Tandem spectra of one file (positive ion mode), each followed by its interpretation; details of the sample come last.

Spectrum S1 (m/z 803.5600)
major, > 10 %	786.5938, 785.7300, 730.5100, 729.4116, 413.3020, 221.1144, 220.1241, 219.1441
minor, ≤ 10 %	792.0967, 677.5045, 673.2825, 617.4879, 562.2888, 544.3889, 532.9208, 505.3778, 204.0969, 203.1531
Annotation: Not annotated. Elutes at 2704 s.

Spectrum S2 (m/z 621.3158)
major, > 10 %	621.3151 [C33H51O7P2+ (precursor)], 509.1893 [C25H35O7P2+], 453.1266 [C21H27O7P2+], 433.1575 [C19H31O7P2+], 335.1797 [C19H28O3P+], 279.1166 [C15H20O3P+], 271.2078 [C19H27O+], 223.0535 [C11H12O3P+]
minor, ≤ 10 %	565.2519 [C29H43O7P2+ (loss of C4H8)], 397.0623 [C17H19O7P2+], 377.0943 [C15H23O7P2+], 295.1119 [C15H20O4P+], 243.1763 [C17H23O+], 215.1446 [C15H19O+], 213.1655 [C16H21+], 193.0427, 159.0816 [C11H11O+], 147.1179 [C11H15+]
Annotation: Ion C33H51O7P2+, likely [M+H]+ of C33H50O7P2; structure open. Likely class: Benzene and substituted derivatives. Estimated probability 0.96. Elutes at 2643 s.
Ranked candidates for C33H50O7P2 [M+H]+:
  CC(C)(C)c1ccc(OP2OCC3(CO2)COP(=O)(Oc2ccc(C(C)(C)C)cc2C(C)(C)C)OC3)c(C(C)(C)C)c1: 30%
  CC(C)(C)c1ccc(OP2(=O)OCC3(CO2)COP(=O)(c2ccc(C(C)(C)C)cc2C(C)(C)C)OC3)c(C(C)(C)C)c1 (in silico): 4%
  not listed: 66%

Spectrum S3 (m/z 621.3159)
major, > 10 %	621.3153 [C33H51O7P2+ (precursor)], 509.1893 [C25H35O7P2+], 453.1265 [C21H27O7P2+], 433.1577 [C19H31O7P2+], 335.1798 [C19H28O3P+], 279.1167 [C15H20O3P+], 271.2078 [C19H27O+], 223.0537 [C11H12O3P+], 215.1447 [C15H19O+]
minor, ≤ 10 %	565.2532 [C29H43O7P2+ (loss of C4H8)], 397.0632 [C17H19O7P2+], 377.0942 [C15H23O7P2+], 243.1765 [C17H23O+], 241.1968 [C18H25+], 213.1654 [C16H21+], 193.0427, 159.0819 [C11H11O+], 147.1180 [C11H15+]
Annotation: Ion C33H51O7P2+, likely [M+H]+ of C33H50O7P2; structure open. Estimated probability 0.96. Elutes at 2771 s.
Ranked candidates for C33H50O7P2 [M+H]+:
  CC(C)(C)c1ccc(OP2OCC3(CO2)COP(=O)(Oc2ccc(C(C)(C)C)cc2C(C)(C)C)OC3)c(C(C)(C)C)c1: 30%
  CC(C)(C)c1ccc(OP2(=O)OCC3(CO2)COP(=O)(c2ccc(C(C)(C)C)cc2C(C)(C)C)OC3)c(C(C)(C)C)c1 (in silico): 4%
  not listed: 66%

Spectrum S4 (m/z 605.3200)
major, > 10 %	605.3201 [C33H51O6P2+ (precursor)], 335.1798 [C19H28O3P+], 279.1167 [C15H20O3P+], 271.2078 [C19H27O+], 223.0538 [C11H12O3P+], 215.1448 [C15H19O+]
minor, ≤ 10 %	549.2575, 493.1946, 399.1527, 353.1897, 343.0887, 297.1273, 281.1319, 243.1763 [C17H23O+], 241.0639, 213.1653 [C16H21+], 193.0426, 159.0817 [C11H11O+]
Annotation: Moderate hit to Bis (2,4-di-tert-butylphenyl) pentaerythritol diphosphite, CC(C)(C)c1ccc(OP2OCC3(CO2)COP(Oc2ccc(C(C)(C)C)cc2C(C)(C)C)OC3)c(C(C)(C)C)c1; C33H50O6P2 as [M+H]+. The formula is firmer than the structure. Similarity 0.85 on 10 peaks. Elutes at 2554 s.

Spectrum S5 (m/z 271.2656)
major, > 10 %	271.2667 [C17H35O2+ (precursor)], 201.1865 [C12H25O2+ (loss of C5H10)], 158.1553, 139.1129 [C9H15O+], 135.1180 [C10H15+], 131.1077 [C7H15O2+], 125.0971 [C8H13O+], 121.1021 [C9H13+], 117.0920 [C6H13O2+], 103.0762 [C5H11O2+], 97.1020 [C7H13+], 95.0863 [C7H11+]
minor, ≤ 10 %	159.1588, 159.1394 [C9H19O2+], 149.1335 [C11H17+], 145.1233 [C8H17O2+], 109.1021 [C8H13+], 101.0605 [C5H9O2+]
Annotation: Ion C17H35O2+, likely [M+H]+ of C17H34O2; structure open. Likely class: Fatty Acyls. Estimated probability 0.98. Elutes at 3075 s.

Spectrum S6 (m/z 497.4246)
major, > 10 %	425.3659 [C26H49O4+ (loss of C4H8O)], 407.3554 [C26H47O3+ (loss of C4H10O2)], 371.3188 [C22H43O4+], 353.3078 [C22H41O3+], 335.2973 [C22H39O2+], 333.2813, 317.2865, 307.3020 [C21H39O+], 289.2914 [C21H37+], 109.1021 [C8H13+], 95.0864 [C7H11+]
minor, ≤ 10 %	153.1286 [C10H17O+], 149.1336 [C11H17+], 139.1130 [C9H15O+], 135.1180 [C10H15+], 123.1178 [C9H15+], 121.1022 [C9H13+], 97.1021 [C7H13+]
Annotation: Formula only (level 4): C30H56O5, [M+H]+. Elutes at 2781 s.

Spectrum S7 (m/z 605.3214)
major, > 10 %	605.3204 [C33H51O6P2+ (precursor)], 335.1798 [C19H28O3P+], 297.1274, 279.1167 [C15H20O3P+], 271.2079 [C19H27O+], 243.1765 [C17H23O+], 223.0537 [C11H12O3P+], 215.1448 [C15H19O+], 213.1656 [C16H21+], 159.0817 [C11H11O+]
minor, ≤ 10 %	549.2577, 493.1939, 361.0993, 353.1904, 343.0886, 241.0644, 197.1342, 193.0429
Annotation: Level 2: Bis (2,4-di-tert-butylphenyl) pentaerythritol diphosphite | C33H50O6P2 | [M+H]+ | CC(C)(C)c1ccc(OP2OCC3(CO2)COP(Oc2ccc(C(C)(C)C)cc2C(C)(C)C)OC3)c(C(C)(C)C)c1. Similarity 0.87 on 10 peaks. Elutes at 2882 s.

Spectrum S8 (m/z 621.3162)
major, > 10 %	621.3158 [C33H51O7P2+ (precursor)], 509.1898 [C25H35O7P2+], 453.1268 [C21H27O7P2+], 433.1580 [C19H31O7P2+], 335.1800 [C19H28O3P+], 279.1169 [C15H20O3P+], 271.2081 [C19H27O+], 223.0539 [C11H12O3P+], 215.1449 [C15H19O+]
minor, ≤ 10 %	565.2527 [C29H43O7P2+ (loss of C4H8)], 397.0632 [C17H19O7P2+], 377.0941 [C15H23O7P2+], 297.1282 [C15H22O4P+], 243.1765 [C17H23O+], 213.1656 [C16H21+], 193.0426, 159.0818 [C11H11O+], 147.1180 [C11H15+]
Annotation: Ion C33H51O7P2+, likely [M+H]+ of C33H50O7P2; structure open. Likely class: Benzene and substituted derivatives. Estimated probability 0.96. Elutes at 2832 s.
Ranked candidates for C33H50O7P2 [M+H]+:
  CC(C)(C)c1ccc(OP2OCC3(CO2)COP(=O)(Oc2ccc(C(C)(C)C)cc2C(C)(C)C)OC3)c(C(C)(C)C)c1: 30%
  CC(C)(C)c1ccc(OP2(=O)OCC3(CO2)COP(=O)(c2ccc(C(C)(C)C)cc2C(C)(C)C)OC3)c(C(C)(C)C)c1 (in silico): 4%
  not listed: 66%

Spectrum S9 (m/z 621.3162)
major, > 10 %	621.3158 [C33H51O7P2+ (precursor)], 509.1898 [C25H35O7P2+], 453.1271 [C21H27O7P2+], 433.1582 [C19H31O7P2+], 335.1801 [C19H28O3P+], 279.1169 [C15H20O3P+], 271.2081 [C19H27O+], 223.0538 [C11H12O3P+], 215.1450 [C15H19O+]
minor, ≤ 10 %	565.2531 [C29H43O7P2+ (loss of C4H8)], 397.0637 [C17H19O7P2+], 377.0951 [C15H23O7P2+], 243.1765 [C17H23O+], 241.1968 [C18H25+], 213.1657 [C16H21+], 193.0430, 159.0819 [C11H11O+], 147.1182 [C11H15+]
Annotation: Ion C33H51O7P2+, likely [M+H]+ of C33H50O7P2; structure open. Likely class: Benzene and substituted derivatives. Estimated probability 0.96. Elutes at 2895 s.
Ranked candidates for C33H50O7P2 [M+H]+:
  CC(C)(C)c1ccc(OP2OCC3(CO2)COP(=O)(Oc2ccc(C(C)(C)C)cc2C(C)(C)C)OC3)c(C(C)(C)C)c1: 30%
  CC(C)(C)c1ccc(OP2(=O)OCC3(CO2)COP(=O)(c2ccc(C(C)(C)C)cc2C(C)(C)C)OC3)c(C(C)(C)C)c1 (in silico): 4%
  not listed: 66%

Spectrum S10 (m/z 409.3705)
major, > 10 %	409.3722 [C26H49O3+ (precursor)], 391.3609 [C26H47O2+ (loss of H2O)], 355.3238 [C22H43O3+ (loss of C4H6)], 337.3131 [C22H41O2+ (loss of C4H8O)], 319.3023 [C22H39O+ (loss of C4H10O2)], 309.3180 [C21H41O+], 301.2918, 291.3074 [C21H39+], 149.1337 [C11H17+], 137.1337 [C10H17+], 135.1179 [C10H15+], 125.1336 [C9H17+], 123.1179 [C9H15+], 121.1022 [C9H13+], 111.1179 [C8H15+], 109.1022 [C8H13+], 97.1021 [C7H13+], 95.0864 [C7H11+]
Annotation: The ion is C26H49O3+. Estimated probability 0.93. Elutes at 2627 s.

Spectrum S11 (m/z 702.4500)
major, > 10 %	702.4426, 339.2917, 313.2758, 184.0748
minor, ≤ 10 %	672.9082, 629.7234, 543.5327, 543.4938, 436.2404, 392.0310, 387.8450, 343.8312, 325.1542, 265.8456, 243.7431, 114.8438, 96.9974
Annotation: Not annotated. Elutes at 2761 s.

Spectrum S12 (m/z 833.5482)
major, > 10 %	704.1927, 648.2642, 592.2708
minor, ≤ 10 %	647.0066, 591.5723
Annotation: Unknown. Elutes at 3065 s.

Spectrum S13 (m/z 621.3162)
major, > 10 %	621.3154 [C33H51O7P2+ (precursor)], 509.1895 [C25H35O7P2+], 453.1268 [C21H27O7P2+], 433.1577 [C19H31O7P2+], 335.1800 [C19H28O3P+], 279.1168 [C15H20O3P+], 271.2079 [C19H27O+], 223.0537 [C11H12O3P+]
minor, ≤ 10 %	565.2540 [C29H43O7P2+ (loss of C4H8)], 397.0627 [C17H19O7P2+], 377.0948 [C15H23O7P2+], 243.1765 [C17H23O+], 241.1969 [C18H25+], 215.1449 [C15H19O+], 213.1655 [C16H21+], 193.0426, 159.0817 [C11H11O+], 147.1181 [C11H15+]
Annotation: Ion C33H51O7P2+, likely [M+H]+ of C33H50O7P2; structure open. Likely class: Benzene and substituted derivatives. Estimated probability 0.96. Elutes at 2959 s.
Ranked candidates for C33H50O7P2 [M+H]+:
  CC(C)(C)c1ccc(OP2OCC3(CO2)COP(=O)(Oc2ccc(C(C)(C)C)cc2C(C)(C)C)OC3)c(C(C)(C)C)c1: 30%
  CC(C)(C)c1ccc(OP2(=O)OCC3(CO2)COP(=O)(c2ccc(C(C)(C)C)cc2C(C)(C)C)OC3)c(C(C)(C)C)c1 (in silico): 4%
  not listed: 66%

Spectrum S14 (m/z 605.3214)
major, > 10 %	605.3205 [C33H51O6P2+ (precursor)], 335.1799 [C19H28O3P+], 297.1275, 279.1168 [C15H20O3P+], 271.2079 [C19H27O+], 243.1764 [C17H23O+], 223.0537 [C11H12O3P+], 215.1448 [C15H19O+], 213.1656 [C16H21+], 159.0817 [C11H11O+]
minor, ≤ 10 %	549.2575, 493.1948, 399.1517, 361.0992, 343.0889, 241.0643, 193.0427, 121.1022
Annotation: [M+H]+, C33H50O6P2, CC(C)(C)c1ccc(OP2OCC3(CO2)COP(Oc2ccc(C(C)(C)C)cc2C(C)(C)C)OC3)c(C(C)(C)C)c1, Bis (2,4-di-tert-butylphenyl) pentaerythritol diphosphite [level 2]. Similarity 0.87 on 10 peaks. Elutes at 3069 s.

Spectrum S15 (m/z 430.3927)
major, > 10 %	430.3941 [C25H52NO4+ (precursor)], 297.2816 [C19H37O2+], 174.1506 [C9H20NO2+], 156.1398 [C9H18NO+]
minor, ≤ 10 %	412.3827 [C25H50NO3+ (loss of H2O)]
Annotation: Ion C25H52NO4+, likely [M+H]+ of C25H51NO4; structure open. Likely class: Fatty Acyls. Estimated probability 0.98. Elutes at 3025 s.
Ranked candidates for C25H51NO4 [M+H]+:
  CCCCCCCCCCCCCCCC(=O)OC(C)CN(CC(C)O)CC(C)O (in silico): 17%
  not listed: 83%

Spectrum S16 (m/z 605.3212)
major, > 10 %	605.3203 [C33H51O6P2+ (precursor)], 335.1798 [C19H28O3P+], 297.1276, 279.1168 [C15H20O3P+], 271.2079 [C19H27O+], 243.1765 [C17H23O+], 223.0536 [C11H12O3P+], 215.1447 [C15H19O+], 213.1655 [C16H21+], 159.0817 [C11H11O+]
minor, ≤ 10 %	549.2582, 493.1947, 399.1514, 361.0992, 343.0887, 241.0644, 193.0427, 121.1021
Annotation: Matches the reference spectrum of Bis (2,4-di-tert-butylphenyl) pentaerythritol diphosphite. Formula C33H50O6P2, ion [M+H]+, structure CC(C)(C)c1ccc(OP2OCC3(CO2)COP(Oc2ccc(C(C)(C)C)cc2C(C)(C)C)OC3)c(C(C)(C)C)c1. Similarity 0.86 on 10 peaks. Elutes at 2819 s.

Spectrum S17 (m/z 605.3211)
major, > 10 %	605.3224 [C33H51O6P2+ (precursor)], 343.0882, 335.1798 [C19H28O3P+], 297.1276, 279.1166 [C15H20O3P+], 271.2077 [C19H27O+], 243.1762 [C17H23O+], 241.0644, 223.0536 [C11H12O3P+], 215.1446 [C15H19O+], 213.1654 [C16H21+], 193.0428, 159.0817 [C11H11O+]
minor, ≤ 10 %	361.0997, 225.0691, 197.1343, 147.1180, 121.1020
Annotation: Level 3: C33H50O6P2 | [M+H]+ | Bis (2,4-di-tert-butylphenyl) pentaerythritol diphosphite or isomer | CC(C)(C)c1ccc(OP2OCC3(CO2)COP(Oc2ccc(C(C)(C)C)cc2C(C)(C)C)OC3)c(C(C)(C)C)c1. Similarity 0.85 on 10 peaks. Elutes at 2633 s.

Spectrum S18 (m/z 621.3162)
major, > 10 %	621.3152 [C33H51O7P2+ (precursor)], 509.1890 [C25H35O7P2+], 453.1263 [C21H27O7P2+], 433.1575 [C19H31O7P2+], 279.1166 [C15H20O3P+], 271.2079 [C19H27O+], 223.0536 [C11H12O3P+]
minor, ≤ 10 %	565.2520 [C29H43O7P2+ (loss of C4H8)], 377.0952 [C15H23O7P2+], 335.1798 [C19H28O3P+], 295.1116 [C15H20O4P+], 244.9993 [C5H11O7P2+], 243.1763 [C17H23O+], 215.1447 [C15H19O+], 213.1654 [C16H21+], 193.0428, 159.0817 [C11H11O+], 147.1180 [C11H15+]
Annotation: Ion C33H51O7P2+, likely [M+H]+ of C33H50O7P2; structure open. Likely class: Benzene and substituted derivatives. Estimated probability 0.96. Elutes at 2580 s.
Ranked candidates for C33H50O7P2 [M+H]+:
  CC(C)(C)c1ccc(OP2OCC3(CO2)COP(=O)(Oc2ccc(C(C)(C)C)cc2C(C)(C)C)OC3)c(C(C)(C)C)c1: 30%
  CC(C)(C)c1ccc(OP2(=O)OCC3(CO2)COP(=O)(c2ccc(C(C)(C)C)cc2C(C)(C)C)OC3)c(C(C)(C)C)c1 (in silico): 4%
  not listed: 66%

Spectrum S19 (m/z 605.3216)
major, > 10 %	605.3209 [C33H51O6P2+ (precursor)], 335.1800 [C19H28O3P+], 297.1276, 279.1169 [C15H20O3P+], 271.2080 [C19H27O+], 243.1765 [C17H23O+], 223.0538 [C11H12O3P+], 215.1449 [C15H19O+], 213.1656 [C16H21+], 159.0818 [C11H11O+]
minor, ≤ 10 %	549.2582 [C29H43O6P2+ (loss of C4H8)], 493.1951 [C25H35O6P2+], 399.1518 [C19H29O5P2+], 361.0993 [C15H23O6P2+], 343.0889 [C15H21O5P2+], 241.0645, 215.0853 [C10H16O3P+], 193.0428
Annotation: [M+H]+ of C33H50O6P2: Bis (2,4-di-tert-butylphenyl) pentaerythritol diphosphite, CC(C)(C)c1ccc(OP2OCC3(CO2)COP(Oc2ccc(C(C)(C)C)cc2C(C)(C)C)OC3)c(C(C)(C)C)c1, or an isomer much like it. Likely class: Benzene and substituted derivatives. Estimated probability 0.91. Elutes at 2947 s.
Ranked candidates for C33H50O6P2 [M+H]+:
  Bis (2,4-di-tert-butylphenyl) pentaerythritol diphosphite, CC(C)(C)c1ccc(OP2OCC3(CO2)COP(Oc2ccc(C(C)(C)C)cc2C(C)(C)C)OC3)c(C(C)(C)C)c1: 41%
  not listed: 59%

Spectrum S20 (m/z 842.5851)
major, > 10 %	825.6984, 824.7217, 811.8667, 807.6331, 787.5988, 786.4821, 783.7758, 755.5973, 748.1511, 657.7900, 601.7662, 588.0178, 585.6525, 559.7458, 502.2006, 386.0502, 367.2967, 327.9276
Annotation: Unassigned. Elutes at 2903 s.

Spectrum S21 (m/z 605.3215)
major, > 10 %	605.3208 [C33H51O6P2+ (precursor)], 335.1800 [C19H28O3P+], 297.1277, 279.1169 [C15H20O3P+], 271.2081 [C19H27O+], 243.1765 [C17H23O+], 223.0538 [C11H12O3P+], 215.1449 [C15H19O+], 213.1657 [C16H21+], 159.0818 [C11H11O+]
minor, ≤ 10 %	549.2582, 493.1958, 399.1518, 361.0991, 343.0888, 241.0645, 225.0693, 193.0428
Annotation: C33H50O6P2, seen as [M+H]+. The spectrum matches Bis (2,4-di-tert-butylphenyl) pentaerythritol diphosphite, CC(C)(C)c1ccc(OP2OCC3(CO2)COP(Oc2ccc(C(C)(C)C)cc2C(C)(C)C)OC3)c(C(C)(C)C)c1 (MSI level 2). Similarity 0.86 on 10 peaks. Elutes at 3008 s.

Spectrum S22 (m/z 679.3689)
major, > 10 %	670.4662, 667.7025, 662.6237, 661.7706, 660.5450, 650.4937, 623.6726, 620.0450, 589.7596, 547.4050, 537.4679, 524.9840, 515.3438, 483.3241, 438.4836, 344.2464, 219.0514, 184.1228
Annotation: Not annotated. Elutes at 2608 s.

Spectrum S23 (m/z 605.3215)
major, > 10 %	605.3207 [C33H51O6P2+ (precursor)], 335.1800 [C19H28O3P+], 297.1278, 279.1169 [C15H20O3P+], 271.2081 [C19H27O+], 243.1765 [C17H23O+], 223.0538 [C11H12O3P+], 215.1450 [C15H19O+], 213.1657 [C16H21+], 159.0818 [C11H11O+]
minor, ≤ 10 %	549.2577, 493.1952, 399.1517, 361.0999, 343.0887, 241.0646, 225.0693, 193.0429
Annotation: Neutral formula C33H50O6P2 ([M+H]+); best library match Bis (2,4-di-tert-butylphenyl) pentaerythritol diphosphite, SMILES CC(C)(C)c1ccc(OP2OCC3(CO2)COP(Oc2ccc(C(C)(C)C)cc2C(C)(C)C)OC3)c(C(C)(C)C)c1. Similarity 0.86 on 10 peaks. Elutes at 2757 s.

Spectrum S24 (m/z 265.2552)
major, > 10 %	265.2549 [C18H33O+ (precursor)], 247.2440 [C18H31+ (loss of H2O)], 135.1179 [C10H15+], 111.1178 [C8H15+], 109.1021 [C8H13+], 97.1020 [C7H13+], 95.0864 [C7H11+]
minor, ≤ 10 %	163.1494 [C12H19+], 149.1336 [C11H17+], 139.1128 [C9H15O+], 137.1336 [C10H17+], 125.0970 [C8H13O+], 123.1179 [C9H15+], 121.1021 [C9H13+], 111.0814 [C7H11O+], 107.0863 [C8H11+], 97.0657 [C6H9O+], 93.0707 [C7H9+]
Annotation: The ion is C18H33O+. Likely class: Fatty Acyls. Estimated probability 1.00. Elutes at 3032 s.

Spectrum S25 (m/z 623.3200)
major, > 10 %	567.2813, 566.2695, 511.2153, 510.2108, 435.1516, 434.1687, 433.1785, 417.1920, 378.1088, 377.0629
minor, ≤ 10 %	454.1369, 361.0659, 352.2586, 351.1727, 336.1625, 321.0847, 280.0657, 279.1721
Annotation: No annotation. Elutes at 2772 s.

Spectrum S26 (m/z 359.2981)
major, > 10 %	359.2973 [C24H39O2+ (precursor)], 313.2915 [C23H37+ (loss of CH2O2)], 249.1871 [C16H25O2+], 235.1714 [C15H23O2+], 203.1811 [C15H23+], 189.1653 [C14H21+], 137.1337 [C10H17+], 123.1179 [C9H15+], 116.0540
minor, ≤ 10 %	341.2872 [C24H37O+ (loss of H2O)], 221.1561 [C14H21O2+], 217.1972 [C16H25+], 191.1812 [C14H23+], 177.1653 [C13H21+], 163.1494 [C12H19+], 149.1337 [C11H17+], 109.1022 [C8H13+], 95.0865 [C7H11+]
Annotation: The ion is C24H39O2+. Likely class: Prenol lipids. Estimated probability 0.96. Elutes at 2563 s.

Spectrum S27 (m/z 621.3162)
major, > 10 %	621.3154 [C33H51O7P2+ (precursor)], 509.1897 [C25H35O7P2+], 453.1272 [C21H27O7P2+], 433.1579 [C19H31O7P2+], 335.1800 [C19H28O3P+], 279.1168 [C15H20O3P+], 271.2079 [C19H27O+], 223.0537 [C11H12O3P+]
minor, ≤ 10 %	565.2523 [C29H43O7P2+ (loss of C4H8)], 397.0639 [C17H19O7P2+], 377.0947 [C15H23O7P2+], 244.9994 [C5H11O7P2+], 243.1763 [C17H23O+], 215.1448 [C15H19O+], 213.1657 [C16H21+], 193.0430, 159.0817 [C11H11O+], 147.1183 [C11H15+]
Annotation: Ion C33H51O7P2+, likely [M+H]+ of C33H50O7P2; structure open. Likely class: Benzene and substituted derivatives. Estimated probability 0.96. Elutes at 2709 s.
Ranked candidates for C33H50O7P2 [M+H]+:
  CC(C)(C)c1ccc(OP2OCC3(CO2)COP(=O)(Oc2ccc(C(C)(C)C)cc2C(C)(C)C)OC3)c(C(C)(C)C)c1: 30%
  CC(C)(C)c1ccc(OP2(=O)OCC3(CO2)COP(=O)(c2ccc(C(C)(C)C)cc2C(C)(C)C)OC3)c(C(C)(C)C)c1 (in silico): 4%
  not listed: 66%

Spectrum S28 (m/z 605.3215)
major, > 10 %	605.3201 [C33H51O6P2+ (precursor)], 335.1798 [C19H28O3P+], 297.1276, 279.1166 [C15H20O3P+], 271.2078 [C19H27O+], 243.1762 [C17H23O+], 223.0536 [C11H12O3P+], 215.1447 [C15H19O+], 213.1656 [C16H21+], 159.0817 [C11H11O+]
minor, ≤ 10 %	549.2576, 493.1951, 399.1511, 361.0999, 343.0883, 241.0643, 193.0426, 121.1022
Annotation: [M+H]+ of Bis (2,4-di-tert-butylphenyl) pentaerythritol diphosphite (C33H50O6P2); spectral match. CC(C)(C)c1cc(C(C)(C)C)ccc1OP1OCC2(COP(Oc3ccc(C(C)(C)C)cc3C(C)(C)C)OC2)CO1. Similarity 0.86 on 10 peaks. Elutes at 2696 s.

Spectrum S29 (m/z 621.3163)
major, > 10 %	621.3153 [C33H51O7P2+ (precursor)], 509.1894 [C25H35O7P2+], 453.1268 [C21H27O7P2+], 433.1578 [C19H31O7P2+], 335.1798 [C19H28O3P+], 279.1167 [C15H20O3P+], 271.2079 [C19H27O+], 223.0537 [C11H12O3P+], 215.1448 [C15H19O+]
minor, ≤ 10 %	565.2518 [C29H43O7P2+ (loss of C4H8)], 397.0641 [C17H19O7P2+], 377.0951 [C15H23O7P2+], 297.1281 [C15H22O4P+], 243.1766 [C17H23O+], 213.1656 [C16H21+], 193.0428, 159.0817 [C11H11O+], 147.1181 [C11H15+]
Annotation: Ion C33H51O7P2+, likely [M+H]+ of C33H50O7P2; structure open. Estimated probability 0.96. Elutes at 3020 s.
Ranked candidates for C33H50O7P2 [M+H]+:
  CC(C)(C)c1ccc(OP2OCC3(CO2)COP(=O)(Oc2ccc(C(C)(C)C)cc2C(C)(C)C)OC3)c(C(C)(C)C)c1: 30%
  CC(C)(C)c1ccc(OP2(=O)OCC3(CO2)COP(=O)(c2ccc(C(C)(C)C)cc2C(C)(C)C)OC3)c(C(C)(C)C)c1 (in silico): 4%
  not listed: 66%

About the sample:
Species: Mus musculus
Acquired on: LTQ Orbitrap Velos
Preparation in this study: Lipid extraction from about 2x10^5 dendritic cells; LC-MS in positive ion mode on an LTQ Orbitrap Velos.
Material: dendritic cells
Time: 0 h
Treatment: untreated
Method: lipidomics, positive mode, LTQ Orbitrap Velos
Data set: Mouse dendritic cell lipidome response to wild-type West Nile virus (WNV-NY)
Keywords: omics, proteomics, West Nile virus
Repository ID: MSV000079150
